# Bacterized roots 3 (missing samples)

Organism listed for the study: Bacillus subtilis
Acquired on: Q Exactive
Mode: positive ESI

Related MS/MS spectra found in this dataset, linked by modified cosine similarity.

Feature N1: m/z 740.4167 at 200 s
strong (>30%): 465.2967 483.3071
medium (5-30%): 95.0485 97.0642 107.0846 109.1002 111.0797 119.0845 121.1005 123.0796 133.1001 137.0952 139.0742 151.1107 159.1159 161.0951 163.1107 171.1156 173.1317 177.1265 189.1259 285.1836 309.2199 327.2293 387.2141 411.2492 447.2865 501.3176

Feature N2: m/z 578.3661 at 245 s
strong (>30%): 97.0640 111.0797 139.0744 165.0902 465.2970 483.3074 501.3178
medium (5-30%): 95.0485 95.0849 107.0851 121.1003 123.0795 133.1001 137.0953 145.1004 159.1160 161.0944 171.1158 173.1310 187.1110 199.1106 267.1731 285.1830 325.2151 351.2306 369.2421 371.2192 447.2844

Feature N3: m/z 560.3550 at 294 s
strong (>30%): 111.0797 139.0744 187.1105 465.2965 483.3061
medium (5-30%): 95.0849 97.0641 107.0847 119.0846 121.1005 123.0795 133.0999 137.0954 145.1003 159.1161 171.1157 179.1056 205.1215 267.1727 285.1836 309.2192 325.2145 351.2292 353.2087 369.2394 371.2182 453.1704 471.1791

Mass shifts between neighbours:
N2 - N3: 18.0110 (+H2O)
N1 - N2: 162.0507 (+C6H10O5)

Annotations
N2: Main product ions: 501.3178 C30H45O6+, 483.3074 C30H43O5+, 139.0744 C8H11O2+, 111.0797 C7H11O+. C32H48O8, [M+NH4]+: Cucurbitacin q1 or an isomer (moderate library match). C1(O)CC2(C)C3CC=C4C(CC(O)C(O)C4(C)C)C3(C)C(=O)CC2(C)C1C(C)(O)C(=O)C=CC(C)(C)OC(C)=O. (Steroids and steroid derivatives)
N3: C32H50NO7+; most likely C32H46O7 as [M+NH4]+. No structure assigned. Likely class: Steroids and steroid derivatives.
N1: Assigned ions: 501.3176 C30H45O6+, 483.3071 C30H43O5+, 137.0952 C9H13O+, 95.0485 C6H7O+. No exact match. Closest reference: Cucurbitacin B 2-O-beta-D-glucoside, CC(=O)OC(C)(C)C=CC(=O)C(C)(O)C1C(O)CC2(C)C3CC=C4C(CC(OC5OC(CO)C(O)C(O)C5O)C(=O)C4(C)C)C3(C)C(=O)CC12C ([M+NH4]+ 738.4059), shifted by +2.0157 (+H2). Ion C38H62NO13+, neutral C38H58O13. Treat the relationship as a lead only.
